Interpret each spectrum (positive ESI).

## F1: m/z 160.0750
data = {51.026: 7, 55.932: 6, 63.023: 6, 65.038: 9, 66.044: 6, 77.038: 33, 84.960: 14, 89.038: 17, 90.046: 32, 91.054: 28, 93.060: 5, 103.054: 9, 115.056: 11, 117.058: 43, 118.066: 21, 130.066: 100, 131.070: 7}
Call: C10H10NO+; most likely C10H9NO as [M+H]+. No structure assigned. Observed at 0.7 min.
Structure candidates for C10H9NO [M+H]+, most likely first: Indole-3-acetaldehyde, O=CCc1c[nH]c2ccccc12 0.17; something else 0.83

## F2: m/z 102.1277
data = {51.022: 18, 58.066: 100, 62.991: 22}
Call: C6H16N+; most likely C6H15N as [M+H]+. No structure assigned. Likely class: Organonitrogen compounds. Observed at 1.3 min.
Structure candidates for C6H15N [M+H]+, most likely first: Triethylamine, CCN(CC)CC 0.30; Dipropylamine, CCCNCCC 0.13; 1,3-Dimethylbutylamine, CC(C)CC(C)N 0.10; N,N-dimethylbutylamine, CCCCN(C)C 0.09; something else 0.38

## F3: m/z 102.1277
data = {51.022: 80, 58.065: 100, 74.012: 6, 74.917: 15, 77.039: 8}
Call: C6H16N+; most likely C6H15N as [M+H]+. No structure assigned. Likely class: Organonitrogen compounds. Observed at 1.1 min.
Structure candidates, most likely first: Triethylamine, CCN(CC)CC as [M+H]+ 0.40; trimethyl(propyl)azanium, CCC[N+](C)(C)C as [M]+ 0.22; N,N-dimethylbutylamine, CCCCN(C)C as [M+H]+ 0.05; diethyl(dimethyl)azanium, CC[N+](C)(C)CC as [M]+ 0.04; something else 0.29

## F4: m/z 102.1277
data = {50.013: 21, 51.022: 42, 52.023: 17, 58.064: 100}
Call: C6H16N+; most likely C6H15N as [M+H]+. No structure assigned. Likely class: Organonitrogen compounds. Observed at 1.0 min.
Structure candidates for C6H15N [M+H]+, most likely first: Triethylamine, CCN(CC)CC 0.26; 1,3-Dimethylbutylamine, CC(C)CC(C)N 0.10; N,N-dimethylbutylamine, CCCCN(C)C 0.09; hexylamine, CCCCCCN 0.07; something else 0.48

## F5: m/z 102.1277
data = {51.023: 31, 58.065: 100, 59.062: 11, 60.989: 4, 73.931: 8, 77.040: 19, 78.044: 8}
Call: C6H16N+; most likely C6H15N as [M+H]+. No structure assigned. Observed at 0.7 min.
Structure candidates, most likely first: Triethylamine, CCN(CC)CC as [M+H]+ 0.40; trimethyl(propyl)azanium, CCC[N+](C)(C)C as [M]+ 0.22; N,N-dimethylbutylamine, CCCCN(C)C as [M+H]+ 0.05; diethyl(dimethyl)azanium, CC[N+](C)(C)CC as [M]+ 0.04; something else 0.29

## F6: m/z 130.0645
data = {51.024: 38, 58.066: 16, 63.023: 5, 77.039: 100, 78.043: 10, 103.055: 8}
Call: The ion is C9H8N+. Observed at 1.3 min.

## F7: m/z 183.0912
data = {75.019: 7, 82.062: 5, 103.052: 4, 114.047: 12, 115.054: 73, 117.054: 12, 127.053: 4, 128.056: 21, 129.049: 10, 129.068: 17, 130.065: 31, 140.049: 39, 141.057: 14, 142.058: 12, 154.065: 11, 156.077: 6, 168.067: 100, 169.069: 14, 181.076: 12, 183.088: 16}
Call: C12H11N2+; most likely C12H10N2 as [M+H]+. No structure assigned. Likely class: Harmala alkaloids. Observed at 1.0 min.
Structure candidates for C12H10N2 [M+H]+, most likely first: Harman, Cc1nccc2c1[nH]c1ccccc12 0.32; something else 0.68

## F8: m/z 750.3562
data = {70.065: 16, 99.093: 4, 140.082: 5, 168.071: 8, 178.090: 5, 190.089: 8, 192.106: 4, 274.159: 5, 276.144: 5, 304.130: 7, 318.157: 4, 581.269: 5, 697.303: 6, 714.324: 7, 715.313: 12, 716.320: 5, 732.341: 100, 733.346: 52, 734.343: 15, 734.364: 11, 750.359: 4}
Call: No annotation. Observed at 1.3 min.

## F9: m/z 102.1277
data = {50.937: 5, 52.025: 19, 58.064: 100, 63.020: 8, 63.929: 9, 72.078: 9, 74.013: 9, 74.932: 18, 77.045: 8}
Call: C6H16N+; most likely C6H15N as [M+H]+. No structure assigned. Observed at 0.7 min.
Structure candidates for C6H15N [M+H]+, most likely first: Triethylamine, CCN(CC)CC 0.41; hexylamine, CCCCCCN 0.11; N,N-dimethylbutylamine, CCCCN(C)C 0.09; something else 0.39

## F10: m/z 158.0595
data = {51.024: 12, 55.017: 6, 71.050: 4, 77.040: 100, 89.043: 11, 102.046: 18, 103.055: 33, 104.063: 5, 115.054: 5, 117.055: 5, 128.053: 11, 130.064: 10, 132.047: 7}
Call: The ion is C10H8NO+. Observed at 0.8 min.

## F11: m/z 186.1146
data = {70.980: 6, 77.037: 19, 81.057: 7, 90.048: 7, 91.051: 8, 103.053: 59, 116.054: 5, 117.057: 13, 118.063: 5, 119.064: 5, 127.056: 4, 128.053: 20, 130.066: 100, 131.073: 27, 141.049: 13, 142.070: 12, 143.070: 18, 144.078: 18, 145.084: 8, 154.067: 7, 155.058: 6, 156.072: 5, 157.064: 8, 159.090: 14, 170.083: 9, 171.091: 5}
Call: No confident match or formula. Observed at 1.2 min.

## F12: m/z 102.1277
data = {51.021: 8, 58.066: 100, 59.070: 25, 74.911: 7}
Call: C6H16N+; most likely C6H15N as [M+H]+. No structure assigned. Observed at 1.1 min.
Structure candidates for C6H15N [M+H]+, most likely first: Triethylamine, CCN(CC)CC 0.25; Dipropylamine, CCCNCCC 0.10; N,N-dimethylbutylamine, CCCCN(C)C 0.09; something else 0.56

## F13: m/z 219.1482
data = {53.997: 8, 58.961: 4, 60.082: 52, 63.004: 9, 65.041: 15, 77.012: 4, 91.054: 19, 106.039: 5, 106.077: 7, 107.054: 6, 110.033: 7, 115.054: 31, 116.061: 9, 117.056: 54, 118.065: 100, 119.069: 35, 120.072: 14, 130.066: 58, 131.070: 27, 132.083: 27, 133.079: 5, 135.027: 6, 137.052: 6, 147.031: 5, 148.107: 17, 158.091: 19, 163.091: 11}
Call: The ion is C13H19N2O+. Observed at 0.7 min.

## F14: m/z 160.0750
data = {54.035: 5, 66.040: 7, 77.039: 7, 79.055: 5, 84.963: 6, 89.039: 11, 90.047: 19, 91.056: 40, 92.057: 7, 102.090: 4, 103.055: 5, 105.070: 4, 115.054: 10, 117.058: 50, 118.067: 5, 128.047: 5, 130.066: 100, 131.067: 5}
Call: C10H10NO+; most likely C10H9NO as [M+H]+. No structure assigned. Likely class: Indoles and derivatives. Observed at 0.7 min.
Structure candidates for C10H9NO [M+H]+, most likely first: Indole-3-acetaldehyde, O=CCc1c[nH]c2ccccc12 0.17; something else 0.83

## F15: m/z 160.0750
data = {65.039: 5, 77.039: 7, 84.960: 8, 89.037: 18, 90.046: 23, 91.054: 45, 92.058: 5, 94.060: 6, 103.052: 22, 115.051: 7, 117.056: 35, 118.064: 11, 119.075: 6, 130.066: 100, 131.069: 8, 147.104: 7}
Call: C10H10NO+; most likely C10H9NO as [M+H]+. No structure assigned. Observed at 0.7 min.
Structure candidates for C10H9NO [M+H]+, most likely first: Indole-3-acetaldehyde, O=CCc1c[nH]c2ccccc12 0.17; something else 0.83

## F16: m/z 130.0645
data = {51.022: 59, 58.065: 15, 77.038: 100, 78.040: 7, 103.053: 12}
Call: The ion is C9H8N+. Observed at 1.3 min.

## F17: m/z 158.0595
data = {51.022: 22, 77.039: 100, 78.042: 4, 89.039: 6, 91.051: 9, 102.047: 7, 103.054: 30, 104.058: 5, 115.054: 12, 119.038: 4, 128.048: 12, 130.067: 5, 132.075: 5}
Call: The ion is C10H8NO+. Observed at 0.8 min.

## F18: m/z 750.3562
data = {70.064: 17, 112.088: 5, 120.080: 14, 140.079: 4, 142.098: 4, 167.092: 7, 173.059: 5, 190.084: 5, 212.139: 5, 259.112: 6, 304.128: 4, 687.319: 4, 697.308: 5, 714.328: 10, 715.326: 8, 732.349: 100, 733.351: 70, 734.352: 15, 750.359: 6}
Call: Formula C38H49FN7O6P ([M+H]+), rings plus double bonds: 18. No structure assigned. Observed at 1.3 min.

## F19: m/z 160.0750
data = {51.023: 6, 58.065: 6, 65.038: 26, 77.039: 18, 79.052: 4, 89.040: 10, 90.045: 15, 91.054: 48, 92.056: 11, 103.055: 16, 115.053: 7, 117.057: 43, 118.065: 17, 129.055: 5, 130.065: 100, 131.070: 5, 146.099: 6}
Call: The ion is C10H10NO+. Observed at 0.7 min.

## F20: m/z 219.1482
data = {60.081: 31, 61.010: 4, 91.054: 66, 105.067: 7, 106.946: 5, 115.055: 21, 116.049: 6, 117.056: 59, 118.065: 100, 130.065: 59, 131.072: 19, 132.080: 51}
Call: The ion is C13H19N2O+. Observed at 0.7 min.

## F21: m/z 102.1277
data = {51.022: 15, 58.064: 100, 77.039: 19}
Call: C6H16N+; most likely C6H15N as [M+H]+. No structure assigned. Observed at 1.0 min.
Structure candidates, most likely first: Triethylamine, CCN(CC)CC as [M+H]+ 0.40; trimethyl(propyl)azanium, CCC[N+](C)(C)C as [M]+ 0.22; N,N-dimethylbutylamine, CCCCN(C)C as [M+H]+ 0.05; diethyl(dimethyl)azanium, CC[N+](C)(C)CC as [M]+ 0.04; something else 0.29

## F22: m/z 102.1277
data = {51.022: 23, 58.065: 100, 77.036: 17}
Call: C6H16N+; most likely C6H15N as [M+H]+. No structure assigned. Observed at 0.6 min.
Structure candidates, most likely first: Triethylamine, CCN(CC)CC as [M+H]+ 0.40; trimethyl(propyl)azanium, CCC[N+](C)(C)C as [M]+ 0.22; N,N-dimethylbutylamine, CCCCN(C)C as [M+H]+ 0.05; diethyl(dimethyl)azanium, CC[N+](C)(C)CC as [M]+ 0.04; something else 0.29

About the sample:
Study organism: Marine sponges, algae and tunicates
Study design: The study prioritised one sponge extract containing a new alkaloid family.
Sample: material: marine sponge n-BuOH extract; method: UPLC-QTOF MS/MS, Agilent 6545; extract: n-BuOH partition of EtOH extract
Project: Marine Specimens Lab
